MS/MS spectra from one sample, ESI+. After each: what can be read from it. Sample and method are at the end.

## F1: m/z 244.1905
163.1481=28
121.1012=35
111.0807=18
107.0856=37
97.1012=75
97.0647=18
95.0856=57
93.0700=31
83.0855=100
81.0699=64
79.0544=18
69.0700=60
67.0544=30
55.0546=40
The ion is C13H26NO3+. Likely class: Fatty Acyls. (p = 1.00). Retention time: 3.5 min. CE 40.
Fragment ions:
- 163.1481: C12H19+
- 121.1012: C9H13+
- 111.0807: C7H11O+
- 107.0856: C8H11+
- 97.1012: C7H13+
- 97.0647: C6H9O+
- 95.0856: C7H11+
- 93.0700: C7H9+
- 83.0855: C6H11+
- 81.0699: C6H9+
- 79.0544: C6H7+
- 69.0700: C5H9+
- 67.0544: C5H7+
- 55.0546: C4H7+

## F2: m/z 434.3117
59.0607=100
The ion is C23H40N5O3+. This ion alone may not settle the call. (p = 0.95). Retention time: 3.5 min. CE 40.
Fragment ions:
- 59.0607: C2H7N2+

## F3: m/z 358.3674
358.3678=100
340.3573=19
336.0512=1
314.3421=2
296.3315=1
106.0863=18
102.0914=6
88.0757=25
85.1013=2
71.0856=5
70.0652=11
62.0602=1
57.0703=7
The ion is C22H48NO2+. (p = 1.00). Retention time: 4.0 min. CE 40.
Fragment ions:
- 358.3678: precursor
- 340.3573: C22H46NO+
- 314.3421: C20H44NO+
- 85.1013: C6H13+
- 71.0856: C5H11+
- 57.0703: C4H9+

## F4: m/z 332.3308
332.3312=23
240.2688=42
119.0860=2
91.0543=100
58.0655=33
The ion is C23H42N+. Likely class: Benzene and substituted derivatives. (p = 1.00). Retention time: 4.1 min. CE 40.
Fragment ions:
- 332.3312: precursor
- 240.2688: C16H34N+
- 91.0543: C7H7+
- 58.0655: C3H8N+

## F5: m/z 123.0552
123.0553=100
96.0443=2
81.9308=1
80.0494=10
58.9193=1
C6H7N2O+; most likely C6H6N2O as [M+H]+. No structure assigned. (p = 0.97). Retention time: 5.2 min. CE 40.
Chance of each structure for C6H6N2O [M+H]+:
- Nicotinamide, NC(=O)c1cccnc1: 0.48
- Isonicotinamide, NC(=O)c1ccncc1: 0.38
- something else: 0.14
Fragment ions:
- 123.0553: precursor
- 96.0443: C5H6NO+
- 80.0494: C5H6N+

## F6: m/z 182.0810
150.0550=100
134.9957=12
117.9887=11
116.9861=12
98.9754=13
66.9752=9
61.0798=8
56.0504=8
C9H12NO3+; most likely C9H11NO3 as [M+H]+. No structure assigned. Likely class: Benzene and substituted derivatives. (p = 0.97). Retention time: 5.5 min. CE 40.
Chance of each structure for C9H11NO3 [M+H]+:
- methyl 4-amino-2-methoxybenzoate, COC(=O)c1ccc(N)cc1OC: 0.04
- methyl 2-amino-6-methoxybenzoate, COC(=O)c1c(N)cccc1OC: 0.03
- methyl 2-amino-4-methoxybenzoate, COC(=O)c1ccc(OC)cc1N: 0.03
- something else: 0.90
Fragment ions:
- 150.0550: C8H8NO2+
- 56.0504: C3H6N+

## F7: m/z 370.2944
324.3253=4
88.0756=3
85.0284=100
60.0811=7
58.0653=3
The ion is C21H40NO4+. Likely class: Fatty Acyls. (p = 1.00). Retention time: 5.7 min. CE 40.
Fragment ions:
- 85.0284: C4H5O2+
- 60.0811: C3H10N+

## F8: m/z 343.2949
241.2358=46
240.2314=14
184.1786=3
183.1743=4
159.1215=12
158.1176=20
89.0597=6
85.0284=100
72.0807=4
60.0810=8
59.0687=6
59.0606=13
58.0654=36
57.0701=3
The ion is C19H39N2O3+. (p = 0.98). Retention time: 5.8 min. CE 40.
Chance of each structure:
- CCCCCCCCCCCC(=O)NC(CC(=O)O)C[N+](C)(C)C as [M]+ (in silico): 0.15
- Lauramidopropyl betaine, CCCCCCCCCCCC(=O)NCCC[N+](C)(C)CC(=O)[O-] as [M+H]+: 0.07
- something else: 0.78
Fragment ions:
- 240.2314: C15H30NO+
- 158.1176: C8H16NO2+
- 85.0284: C4H5O2+
- 72.0807: C4H10N+
- 60.0810: C3H10N+
- 59.0606: C2H7N2+
- 58.0654: C3H8N+

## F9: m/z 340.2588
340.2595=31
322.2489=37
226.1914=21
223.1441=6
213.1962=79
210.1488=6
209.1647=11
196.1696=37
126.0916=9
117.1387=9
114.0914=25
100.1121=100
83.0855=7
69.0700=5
The ion is C18H34N3O3+. (p = 0.97). Retention time: 5.8 min. CE 40.
Fragment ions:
- 340.2595: precursor
- 322.2489: C18H32N3O2+
- 226.1914: C12H24N3O+
- 223.1441: C12H19N2O2+
- 213.1962: C12H25N2O+
- 210.1488: C12H20NO2+
- 209.1647: C12H21N2O+
- 196.1696: C12H22NO+
- 126.0916: C7H12NO+
- 117.1387: C6H17N2+
- 114.0914: C6H12NO+
- 100.1121: C6H14N+
- 83.0855: C6H11+
- 69.0700: C5H9+

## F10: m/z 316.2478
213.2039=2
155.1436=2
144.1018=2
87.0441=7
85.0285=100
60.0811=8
The ion is C17H34NO4+. Likely class: Fatty Acyls. (p = 1.00). Retention time: 6.1 min. CE 40.
Fragment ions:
- 87.0441: C4H7O2+
- 85.0285: C4H5O2+
- 60.0811: C3H10N+

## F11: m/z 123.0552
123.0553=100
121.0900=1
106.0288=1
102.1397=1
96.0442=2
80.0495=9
C6H6N2O, seen as [M+H]+; assigned to Nicotinamide, NC(=O)c1cccnc1. Likely class: Pyridines and derivatives. (p = 0.91). Retention time: 6.2 min. CE 40.
Chance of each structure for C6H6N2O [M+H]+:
- Nicotinamide, NC(=O)c1cccnc1: 0.91
- something else: 0.09
Fragment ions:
- 123.0553: precursor
- 106.0288: C6H4NO+
- 96.0442: C5H6NO+
- 80.0495: C5H6N+

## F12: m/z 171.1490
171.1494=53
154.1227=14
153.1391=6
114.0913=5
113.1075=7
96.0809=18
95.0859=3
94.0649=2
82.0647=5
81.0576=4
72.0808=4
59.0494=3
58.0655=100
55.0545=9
C9H19N2O+; most likely C9H18N2O as [M+H]+. No structure assigned. (p = 0.98). Retention time: 6.6 min. CE 40.
Chance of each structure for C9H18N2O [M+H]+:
- CC1(C)CC(=NO)CC(C)(C)N1: 0.38
- something else: 0.62
Fragment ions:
- 171.1494: precursor
- 154.1227: C9H16NO+
- 153.1391: C9H17N2+
- 114.0913: C6H12NO+
- 113.1075: C6H13N2+
- 96.0809: C6H10N+
- 82.0647: C5H8N+
- 58.0655: C3H8N+
- 55.0545: C4H7+

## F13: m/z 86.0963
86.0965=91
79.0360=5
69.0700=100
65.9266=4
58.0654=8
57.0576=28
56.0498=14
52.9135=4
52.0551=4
C5H12N+; most likely C5H11N as [M+H]+. No structure assigned. (p = 0.81). Retention time: 7.5 min. CE 40.
Fragment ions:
- 86.0965: precursor
- 69.0700: C5H9+
- 58.0654: C3H8N+
- 56.0498: C3H6N+

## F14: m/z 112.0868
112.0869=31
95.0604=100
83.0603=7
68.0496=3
C5H9N3, seen as [M+H]+; assigned to Histamine, NCCc1c[nH]cn1. Likely class: Organonitrogen compounds. (p = 0.97). Retention time: 10.5 min. CE 40.
Chance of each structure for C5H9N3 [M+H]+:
- Histamine, NCCc1c[nH]cn1: 0.97
- something else: 0.03
Fragment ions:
- 112.0869: precursor
- 95.0604: C5H7N2+
- 83.0603: C4H7N2+

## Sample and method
Species: Mus musculus
MS platform: Thermo Q Exactive Orbitrap
Material: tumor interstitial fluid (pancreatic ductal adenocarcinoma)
Genotype: myeloid Arg1 knockout (LysM-Cre; Arg1fl/fl)
Sample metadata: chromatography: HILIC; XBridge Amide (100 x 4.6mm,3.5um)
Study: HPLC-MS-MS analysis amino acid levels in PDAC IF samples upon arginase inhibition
